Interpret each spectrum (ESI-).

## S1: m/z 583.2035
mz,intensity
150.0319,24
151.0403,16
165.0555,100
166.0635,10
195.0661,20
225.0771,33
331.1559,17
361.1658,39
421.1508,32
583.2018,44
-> C27H35O14-; most likely C27H36O14 as [M-H]-. No structure assigned. Likely class: Lignan glycosides. Collision energy 27.5.
Fragment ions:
583.2018 C27H35O14- (precursor)
421.1508 C21H25O9-
361.1658 C20H25O6-
331.1559 C19H23O5-
225.0771 C11H13O5-
195.0661 C10H11O4-
166.0635 C9H10O3-•
165.0555 C9H9O3-
151.0403 C8H7O3-
150.0319 C8H6O3-•

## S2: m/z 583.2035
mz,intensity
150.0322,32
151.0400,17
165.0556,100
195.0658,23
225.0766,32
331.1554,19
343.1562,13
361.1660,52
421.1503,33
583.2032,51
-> C27H35O14-; most likely C27H36O14 as [M-H]-. No structure assigned. Likely class: Lignan glycosides. Collision energy 27.5.
Fragment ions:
583.2032 C27H35O14- (precursor)
421.1503 C21H25O9-
361.1660 C20H25O6-
343.1562 C20H23O5-
331.1554 C19H23O5-
225.0766 C11H13O5-
195.0658 C10H11O4-
165.0556 C9H9O3-
151.0400 C8H7O3-
150.0322 C8H6O3-•

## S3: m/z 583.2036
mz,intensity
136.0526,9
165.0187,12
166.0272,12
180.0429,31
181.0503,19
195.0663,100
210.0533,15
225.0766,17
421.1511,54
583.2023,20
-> C27H35O14-; most likely C27H36O14 as [M-H]-. No structure assigned. Likely class: Lignan glycosides. Collision energy 27.5.
Fragment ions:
583.2023 C27H35O14- (precursor)
421.1511 C21H25O9-
225.0766 C11H13O5-
210.0533 C10H10O5-•
195.0663 C10H11O4-
181.0503 C9H9O4-
180.0429 C9H8O4-•
166.0272 C8H6O4-•
165.0187 C8H5O4-

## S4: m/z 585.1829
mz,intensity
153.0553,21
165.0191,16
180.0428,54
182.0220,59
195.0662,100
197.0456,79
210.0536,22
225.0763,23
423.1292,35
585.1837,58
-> C26H33O15-; most likely C26H34O15 as [M-H]-. No structure assigned. Collision energy 27.5.
Structure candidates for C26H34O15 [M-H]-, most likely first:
15% COc1cc(C(=O)OCC2OC(OC(CO)C(O)c3cc(OC)c(O)c(OC)c3)C(O)C(O)C2O)cc(OC)c1O
3% COc1cc(C(=O)O)cc(OC)c1OC(CO)C(O)c1cc(OC)c(OC2OC(CO)C(O)C(O)C2O)c(OC)c1 (in silico)
82% something else
Fragment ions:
585.1837 C26H33O15- (precursor)
423.1292 C20H23O10-
210.0536 C10H10O5-•
197.0456 C9H9O5-
195.0662 C10H11O4-
182.0220 C8H6O5-•
180.0428 C9H8O4-•
165.0191 C8H5O4-
153.0553 C8H9O3-

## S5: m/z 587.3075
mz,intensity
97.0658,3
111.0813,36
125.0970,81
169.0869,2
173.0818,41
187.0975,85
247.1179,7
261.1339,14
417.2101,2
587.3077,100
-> Composition C29H47O12-; not identified further. Likely class: Glycerolipids. Collision energy 27.5.
Fragment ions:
587.3077 C29H47O12- (precursor)
261.1339 C12H21O6-
187.0975 C9H15O4-
173.0818 C8H13O4-
125.0970 C8H13O-
111.0813 C7H11O-

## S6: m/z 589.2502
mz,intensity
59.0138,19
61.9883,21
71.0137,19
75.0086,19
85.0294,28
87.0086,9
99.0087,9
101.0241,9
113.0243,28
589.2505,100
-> Composition C27H41O14-; not identified further. Collision energy 27.5.
Fragment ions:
589.2505 C27H41O14- (precursor)
113.0243 C5H5O3-
101.0241 C4H5O3-
99.0087 C4H3O3-
87.0086 C3H3O3-
85.0294 C4H5O2-
75.0086 C2H3O3-
71.0137 C3H3O2-
59.0138 C2H3O2-

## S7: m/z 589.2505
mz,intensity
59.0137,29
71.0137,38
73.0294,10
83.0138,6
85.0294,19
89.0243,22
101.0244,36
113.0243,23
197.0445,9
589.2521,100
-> Composition C27H41O14-; not identified further. Collision energy 27.5.
Fragment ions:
589.2521 C27H41O14- (precursor)
113.0243 C5H5O3-
101.0244 C4H5O3-
89.0243 C3H5O3-
85.0294 C4H5O2-
83.0138 C4H3O2-
73.0294 C3H5O2-
71.0137 C3H3O2-
59.0137 C2H3O2-

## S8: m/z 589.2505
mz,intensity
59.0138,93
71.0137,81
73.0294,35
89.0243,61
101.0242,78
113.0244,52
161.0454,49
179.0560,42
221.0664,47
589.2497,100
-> Composition C27H41O14-; not identified further. Collision energy 27.5.
Fragment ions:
589.2497 C27H41O14- (precursor)
221.0664 C8H13O7-
179.0560 C6H11O6-
161.0454 C6H9O5-
113.0244 C5H5O3-
101.0242 C4H5O3-
89.0243 C3H5O3-
73.0294 C3H5O2-
71.0137 C3H3O2-
59.0138 C2H3O2-

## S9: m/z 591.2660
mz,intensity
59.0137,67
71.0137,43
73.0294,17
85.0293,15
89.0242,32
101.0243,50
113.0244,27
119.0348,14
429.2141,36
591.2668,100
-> Composition C27H43O14-; not identified further. Collision energy 27.5.
Fragment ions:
591.2668 C27H43O14- (precursor)
429.2141 C21H33O9-
119.0348 C4H7O4-
113.0244 C5H5O3-
101.0243 C4H5O3-
89.0242 C3H5O3-
85.0293 C4H5O2-
73.0294 C3H5O2-
71.0137 C3H3O2-
59.0137 C2H3O2-

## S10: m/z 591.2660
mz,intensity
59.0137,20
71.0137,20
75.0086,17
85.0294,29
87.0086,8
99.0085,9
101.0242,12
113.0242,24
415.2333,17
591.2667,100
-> Composition C27H43O14-; not identified further. Collision energy 27.5.
Fragment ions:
591.2667 C27H43O14- (precursor)
415.2333 C21H35O8-
113.0242 C5H5O3-
101.0242 C4H5O3-
99.0085 C4H3O3-
87.0086 C3H3O3-
85.0294 C4H5O2-
75.0086 C2H3O3-
71.0137 C3H3O2-
59.0137 C2H3O2-

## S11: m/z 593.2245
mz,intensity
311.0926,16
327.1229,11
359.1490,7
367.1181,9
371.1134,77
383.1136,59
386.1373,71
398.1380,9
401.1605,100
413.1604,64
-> C29H37O13-; most likely C29H38O13 as [M-H]-. No structure assigned. Collision energy 27.5.
Fragment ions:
413.1604 C23H25O7-
401.1605 C22H25O7-
386.1373 C21H22O7-•
383.1136 C21H19O7-
371.1134 C20H19O7-
367.1181 C21H19O6-
311.0926 C18H15O5-

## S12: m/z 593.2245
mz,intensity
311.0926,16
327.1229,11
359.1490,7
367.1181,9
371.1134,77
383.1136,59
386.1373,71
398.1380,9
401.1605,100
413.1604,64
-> C29H37O13-; most likely C29H38O13 as [M-H]-. No structure assigned. Collision energy 27.5.
Fragment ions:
413.1604 C23H25O7-
401.1605 C22H25O7-
386.1373 C21H22O7-•
383.1136 C21H19O7-
371.1134 C20H19O7-
367.1181 C21H19O6-
311.0926 C18H15O5-

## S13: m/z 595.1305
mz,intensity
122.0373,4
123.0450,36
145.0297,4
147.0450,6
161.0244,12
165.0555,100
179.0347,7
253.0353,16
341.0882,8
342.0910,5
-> Composition C26H27O16-; not identified further. Collision energy 27.5.
Fragment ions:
341.0882 C15H17O9-
253.0353 C11H9O7-
179.0347 C9H7O4-
165.0555 C9H9O3-
161.0244 C9H5O3-
147.0450 C9H7O2-
145.0297 C9H5O2-
123.0450 C7H7O2-

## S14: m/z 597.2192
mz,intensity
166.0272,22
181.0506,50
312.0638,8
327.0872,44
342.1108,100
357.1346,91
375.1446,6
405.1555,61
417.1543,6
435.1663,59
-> C28H37O14-; most likely C28H38O14 as [M-H]-. No structure assigned. Likely class: Lignan glycosides. Collision energy 27.5.
Fragment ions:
435.1663 C22H27O9-
405.1555 C21H25O8-
375.1446 C20H23O7-
357.1346 C20H21O6-
342.1108 C19H18O6-•
327.0872 C18H15O6-
181.0506 C9H9O4-
166.0272 C8H6O4-•

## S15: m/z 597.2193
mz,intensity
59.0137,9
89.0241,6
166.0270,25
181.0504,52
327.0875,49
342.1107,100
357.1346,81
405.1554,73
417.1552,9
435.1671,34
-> C28H37O14-; most likely C28H38O14 as [M-H]-. No structure assigned. Likely class: Lignan glycosides. Collision energy 27.5.
Fragment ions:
435.1671 C22H27O9-
417.1552 C22H25O8-
405.1554 C21H25O8-
357.1346 C20H21O6-
342.1107 C19H18O6-•
327.0875 C18H15O6-
181.0504 C9H9O4-
166.0270 C8H6O4-•
89.0241 C3H5O3-
59.0137 C2H3O2-

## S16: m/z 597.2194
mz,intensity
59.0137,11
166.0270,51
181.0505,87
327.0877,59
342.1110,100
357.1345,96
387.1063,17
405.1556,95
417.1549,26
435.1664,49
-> C28H37O14-; most likely C28H38O14 as [M-H]-. No structure assigned. Likely class: Lignan glycosides. Collision energy 27.5.
Fragment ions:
435.1664 C22H27O9-
417.1549 C22H25O8-
405.1556 C21H25O8-
357.1345 C20H21O6-
342.1110 C19H18O6-•
327.0877 C18H15O6-
181.0505 C9H9O4-
166.0270 C8H6O4-•
59.0137 C2H3O2-

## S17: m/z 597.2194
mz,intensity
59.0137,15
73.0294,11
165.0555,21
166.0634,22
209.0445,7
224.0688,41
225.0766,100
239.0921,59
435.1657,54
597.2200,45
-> C28H37O14-; most likely C28H38O14 as [M-H]-. No structure assigned. Likely class: Lignan glycosides. Collision energy 27.5.
Fragment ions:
597.2200 C28H37O14- (precursor)
435.1657 C22H27O9-
239.0921 C12H15O5-
225.0766 C11H13O5-
224.0688 C11H12O5-•
166.0634 C9H10O3-•
165.0555 C9H9O3-
73.0294 C3H5O2-
59.0137 C2H3O2-

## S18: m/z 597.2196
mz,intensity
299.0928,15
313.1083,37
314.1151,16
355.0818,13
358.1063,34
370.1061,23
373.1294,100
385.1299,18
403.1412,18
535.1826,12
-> C28H37O14-; most likely C28H38O14 as [M-H]-. No structure assigned. Collision energy 27.5.
Fragment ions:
535.1826 C26H31O12- (C2H6O2 lost)
403.1412 C21H23O8-
385.1299 C21H21O7-
373.1294 C20H21O7-
370.1061 C20H18O7-•
358.1063 C19H18O7-•
313.1083 C18H17O5-
299.0928 C17H15O5-

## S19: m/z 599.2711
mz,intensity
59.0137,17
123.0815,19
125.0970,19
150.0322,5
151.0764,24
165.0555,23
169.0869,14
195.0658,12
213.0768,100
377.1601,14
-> Ion formula probably C29H43O13-. Collision energy 27.5.
Fragment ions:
377.1601 C20H25O7-
213.0768 C10H13O5-
195.0658 C10H11O4-
169.0869 C9H13O3-
165.0555 C9H9O3-
151.0764 C9H11O2-
125.0970 C8H13O-
123.0815 C8H11O-
59.0137 C2H3O2-

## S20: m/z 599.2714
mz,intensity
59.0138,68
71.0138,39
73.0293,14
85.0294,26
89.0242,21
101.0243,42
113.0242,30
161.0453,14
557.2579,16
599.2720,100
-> C29H43O13-; most likely C29H44O13 as [M-H]-. No structure assigned. Likely class: Prenol lipids. Collision energy 27.5.
Fragment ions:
599.2720 C29H43O13- (precursor)
161.0453 C6H9O5-
113.0242 C5H5O3-
101.0243 C4H5O3-
89.0242 C3H5O3-
85.0294 C4H5O2-
73.0293 C3H5O2-
71.0138 C3H3O2-
59.0138 C2H3O2-

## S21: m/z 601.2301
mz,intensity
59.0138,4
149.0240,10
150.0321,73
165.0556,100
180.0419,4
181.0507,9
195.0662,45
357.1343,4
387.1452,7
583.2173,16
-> C31H37O12-; most likely C31H38O12 as [M-H]-. No structure assigned. Collision energy 27.5.
Structure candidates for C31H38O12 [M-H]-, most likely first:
13% COc1cc(C(O)C(CO)Oc2c(OC)cc(C3OCC(C(O)c4ccc(O)c(OC)c4)C3CO)cc2OC)ccc1O (in silico)
87% something else
Fragment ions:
387.1452 C21H23O7-
357.1343 C20H21O6-
195.0662 C10H11O4-
181.0507 C9H9O4-
165.0556 C9H9O3-
150.0321 C8H6O3-•
149.0240 C8H5O3-
59.0138 C2H3O2-

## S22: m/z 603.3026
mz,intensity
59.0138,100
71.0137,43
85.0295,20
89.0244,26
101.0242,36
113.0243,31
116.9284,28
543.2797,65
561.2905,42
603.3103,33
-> Composition C29H47O13-; not identified further. Collision energy 27.5.
Fragment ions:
603.3103 C29H47O13- (precursor)
113.0243 C5H5O3-
101.0242 C4H5O3-
89.0244 C3H5O3-
85.0295 C4H5O2-
71.0137 C3H3O2-
59.0138 C2H3O2-

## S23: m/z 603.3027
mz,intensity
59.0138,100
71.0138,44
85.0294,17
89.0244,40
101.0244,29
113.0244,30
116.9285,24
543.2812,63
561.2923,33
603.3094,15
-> Composition C29H47O13-; not identified further. Collision energy 27.5.
Fragment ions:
603.3094 C29H47O13- (precursor)
561.2923 C27H45O12- (C2H2O lost)
543.2812 C27H43O11- (C2H4O2 lost)
113.0244 C5H5O3-
101.0244 C4H5O3-
89.0244 C3H5O3-
85.0294 C4H5O2-
71.0138 C3H3O2-
59.0138 C2H3O2-

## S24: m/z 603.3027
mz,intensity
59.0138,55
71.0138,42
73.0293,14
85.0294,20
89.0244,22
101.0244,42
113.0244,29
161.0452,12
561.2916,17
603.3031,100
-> Composition C29H47O13-; not identified further. Collision energy 27.5.
Fragment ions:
603.3031 C29H47O13- (precursor)
561.2916 C27H45O12- (C2H2O lost)
161.0452 C6H9O5-
113.0244 C5H5O3-
101.0244 C4H5O3-
89.0244 C3H5O3-
85.0294 C4H5O2-
73.0293 C3H5O2-
71.0138 C3H3O2-
59.0138 C2H3O2-

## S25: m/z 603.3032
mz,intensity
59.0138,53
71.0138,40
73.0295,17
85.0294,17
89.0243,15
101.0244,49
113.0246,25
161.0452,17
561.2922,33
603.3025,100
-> C29H47O13-; most likely C29H48O13 as [M-H]-. No structure assigned. Collision energy 27.5.
Fragment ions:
603.3025 C29H47O13- (precursor)
561.2922 C27H45O12- (C2H2O lost)
161.0452 C6H9O5-
113.0246 C5H5O3-
101.0244 C4H5O3-
89.0243 C3H5O3-
85.0294 C4H5O2-
73.0295 C3H5O2-
71.0138 C3H3O2-
59.0138 C2H3O2-

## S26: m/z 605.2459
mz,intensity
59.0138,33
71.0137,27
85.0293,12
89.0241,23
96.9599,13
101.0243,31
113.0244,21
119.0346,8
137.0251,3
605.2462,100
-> C27H41O15-; most likely C27H42O15 as [M-H]-. No structure assigned. Collision energy 27.5.
Structure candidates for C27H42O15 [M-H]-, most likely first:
15% CC(CCC1C(CO)=CC(=O)CC1(C)C)OC1OC(COC(=O)CC(=O)O)C(O)C(O)C1OC1OCC(O)(CO)C1O
85% something else
Fragment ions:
605.2462 C27H41O15- (precursor)
137.0251 C7H5O3-
119.0346 C4H7O4-
113.0244 C5H5O3-
101.0243 C4H5O3-
89.0241 C3H5O3-
85.0293 C4H5O2-
71.0137 C3H3O2-
59.0138 C2H3O2-

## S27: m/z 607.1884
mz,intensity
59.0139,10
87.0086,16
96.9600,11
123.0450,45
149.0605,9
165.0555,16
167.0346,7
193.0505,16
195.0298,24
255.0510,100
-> Ion formula probably C25H35O17-. Collision energy 27.5.
Fragment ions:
255.0510 C11H11O7-
195.0298 C9H7O5-
193.0505 C10H9O4-
167.0346 C8H7O4-
165.0555 C9H9O3-
149.0605 C9H9O2-
123.0450 C7H7O2-
87.0086 C3H3O3-
59.0139 C2H3O2-

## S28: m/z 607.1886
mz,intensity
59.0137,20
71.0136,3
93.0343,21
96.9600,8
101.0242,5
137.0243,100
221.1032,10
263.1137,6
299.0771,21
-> C25H35O17-; most likely C25H36O17 as [M-H]-. No structure assigned. Collision energy 27.5.
Fragment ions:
299.0771 C13H15O8-
263.1137 C11H19O7-
221.1032 C9H17O6-
137.0243 C7H5O3-
101.0242 C4H5O3-
93.0343 C6H5O-
59.0137 C2H3O2-

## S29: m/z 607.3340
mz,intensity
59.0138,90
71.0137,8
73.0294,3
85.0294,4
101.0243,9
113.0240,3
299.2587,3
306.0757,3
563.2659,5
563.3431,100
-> Composition C29H51O13-; not identified further. Collision energy 27.5.
Fragment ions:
563.3431 C28H51O11- (CO2 lost)
101.0243 C4H5O3-
85.0294 C4H5O2-
71.0137 C3H3O2-
59.0138 C2H3O2-

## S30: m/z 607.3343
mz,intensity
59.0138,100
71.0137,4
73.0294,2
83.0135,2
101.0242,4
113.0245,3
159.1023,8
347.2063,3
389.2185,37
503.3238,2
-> Level 4: C29H51O13-. Collision energy 27.5.
Fragment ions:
389.2185 C19H33O8-
159.1023 C8H15O3-
59.0138 C2H3O2-

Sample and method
Study organism: Selaginella moellendorffii
Mass spectrometer: Q Exactive
Data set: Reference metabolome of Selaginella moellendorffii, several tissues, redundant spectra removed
